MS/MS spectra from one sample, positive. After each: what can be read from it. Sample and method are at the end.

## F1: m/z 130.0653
71.0603 1
77.0386 7 C6H5+ (loss of C3H3N)
95.0491 13
102.0463 1
103.0541 17 C8H7+ (loss of HCN)
105.0446 4
128.0494 2
130.0649 100 C9H8N+ precursor
What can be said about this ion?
Quinoline, C9H7N, [M+H]+, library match (level 2). SMILES c1ccc2ncccc2c1 The spectrum does not separate it from Isoquinoline (c1ccc2cnccc2c1). Class: Quinolines and derivatives. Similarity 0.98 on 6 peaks. RT = 40 s

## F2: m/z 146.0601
72.0808 33
77.0386 5 C6H5+ (loss of C3H3NO)
84.0807 9
91.0542 68 C7H7+ (loss of C2HNO)
95.0490 9
104.0493 7 C7H6N+ (loss of C2H2O)
104.9921 6
105.0447 3
112.1119 9
117.0572 19 C8H7N+•
118.0650 86 C8H8N+ (loss of CO)
119.0682 3
128.0492 3
129.1384 4
146.0598 100 C9H8NO+ precursor
Identity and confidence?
Composition C9H8NO+; not identified further. Possibly formed in the source. Confidence 1.00. RT = 41 s

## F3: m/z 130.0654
65.9430 4
71.0602 8
77.0385 9 C6H5+ (loss of C3H3N)
85.0394 3
95.0493 15
103.0543 22 C8H7+ (loss of HCN)
105.0445 4
128.0491 3
130.0650 100 C9H8N+ precursor
What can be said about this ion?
[M+H]+, C9H7N, c1ccc2ncccc2c1, Quinoline [level 2] Alternative with the same formula: Isoquinoline (c1ccc2cnccc2c1). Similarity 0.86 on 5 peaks. RT = 53 s

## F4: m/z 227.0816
81.9425 2
129.0697 3
139.0539 11 C11H7+ (loss of C2H4N2O2)
140.0491 5 C10H6N+ (loss of C3H5NO2)
154.0648 6 C11H8N+ (loss of C2H3NO2)
166.0649 67 C12H8N+ (loss of CH3NO2)
167.0728 26 C12H9N+•
181.0758 48 C12H9N2+ (loss of CH2O2)
182.0835 100 C12H10N2+•
183.0912 31 C12H11N2+ (loss of CO2)
184.0756 8 C12H10NO+ (loss of HNCO)
209.0706 8 C13H9N2O+ (loss of H2O)
227.0809 60 C13H11N2O2+ precursor
Annotation?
Likely formula C13H10N2O2 ([M+H]+, ion C13H11N2O2+). Class: Indoles and derivatives. Confidence 0.98. RT = 55 s.
Structure candidates for C13H10N2O2 [M+H]+, most likely first: 0.14 3,6-dihydroazepino[4,5-b]indole-9-carboxylic acid, O=C(O)c1ccc2[nH]c3c(c2c1)C=CNC=C3; 0.07 Nc1ccc2[nH]c3ccc(C(=O)O)cc3c2c1 (in silico); 0.06 7-amino-9H-carbazole-2-carboxylic acid, Nc1ccc2c(c1)[nH]c1cc(C(=O)O)ccc12; 0.05 1-amino-9H-carbazole-3-carboxylic acid, Nc1cc(C(=O)O)cc2c1[nH]c1ccccc12; 0.68 something else

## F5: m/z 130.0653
71.0602 12
77.0385 11 C6H5+ (loss of C3H3N)
95.0489 12
103.0538 17 C8H7+ (loss of HCN)
130.0649 100 C9H8N+ precursor
Annotation?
Composition C9H8N+; not identified further. Confidence 0.99. RT = 64 s

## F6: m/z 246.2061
81.0698 3
84.0808 18 C5H10N+
85.0645 9 C5H9O+
106.0862 34 C4H12NO2+
112.8955 6
146.1173 81 C7H16NO2+
239.9080 3
246.2057 100 C13H28NO3+ precursor
Which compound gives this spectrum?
Likely formula C13H27NO3 ([M+H]+, ion C13H28NO3+). Confidence 0.99. RT = 79 s.
Structure candidates for C13H27NO3 [M+H]+, most likely first: 0.17 CC1(C)CC(O)CC(C)(C)N1CCOCCO (in silico); 0.09 CC(C)(O)CON1C(C)(C)CC(O)CC1(C)C; 0.74 something else

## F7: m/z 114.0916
61.0585 2
74.8945 2
79.0542 11 C6H7+ (loss of H2O + NH3)
82.1178 2
91.0572 2
96.0808 11 C6H10N+ (loss of H2O)
97.0646 4 C6H9O+ (loss of NH3)
114.0912 100 C6H12NO+ precursor
Best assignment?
Composition C6H12NO+; not identified further. Confidence 1.00. RT = 149 s

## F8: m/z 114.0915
51.0224 1 C4H3+ (loss of C2H9NO)
79.0542 12 C6H7+ (loss of H2O + NH3)
96.0808 11 C6H10N+ (loss of H2O)
97.0648 3 C6H9O+ (loss of NH3)
104.0822 2
114.0913 100 C6H12NO+ precursor
What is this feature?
Composition C6H12NO+; not identified further. Confidence 1.00. RT = 159 s

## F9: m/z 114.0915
79.0542 11 C6H7+ (loss of H2O + NH3)
81.0194 2
96.0808 10 C6H10N+ (loss of H2O)
97.0646 3 C6H9O+ (loss of NH3)
97.1276 2
114.0913 100 C6H12NO+ precursor
Identity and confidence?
Likely formula C6H11NO ([M+H]+, ion C6H12NO+). Confidence 0.93. RT = 241 s.
Structure candidates for C6H11NO [M+H]+, most likely first: 0.41 Caprolactam, OC1=NCCCCC1; 0.12 Cyclohexanone oxime, ON=C1CCCCC1; 0.47 something else

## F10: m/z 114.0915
69.0699 4 C5H9+ (loss of CH3NO)
71.0682 2
79.0542 12 C6H7+ (loss of H2O + NH3)
96.0808 10 C6H10N+ (loss of H2O)
97.0648 4 C6H9O+ (loss of NH3)
114.0912 100 C6H12NO+ precursor
Best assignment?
Composition C6H12NO+; not identified further. Confidence 1.00. RT = 246 s

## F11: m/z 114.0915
69.0698 5 C5H9+ (loss of CH3NO)
79.0542 10 C6H7+ (loss of H2O + NH3)
95.0489 2
96.0807 11 C6H10N+ (loss of H2O)
97.0645 3 C6H9O+ (loss of NH3)
114.0912 100 C6H12NO+ precursor
What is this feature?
Composition C6H12NO+; not identified further. Confidence 1.00. RT = 267 s

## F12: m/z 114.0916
67.0543 2 C5H7+ (loss of CH5NO)
69.0697 6 C5H9+ (loss of CH3NO)
79.0542 10 C6H7+ (loss of H2O + NH3)
96.0808 12 C6H10N+ (loss of H2O)
97.0647 2 C6H9O+ (loss of NH3)
114.0913 100 C6H12NO+ precursor
Annotation?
Composition C6H12NO+; not identified further. Confidence 1.00. RT = 319 s

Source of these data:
Acquired on: Thermo Fusion
This injection: method: positive ion mode; material: metabolite standards; run type: standard
Study: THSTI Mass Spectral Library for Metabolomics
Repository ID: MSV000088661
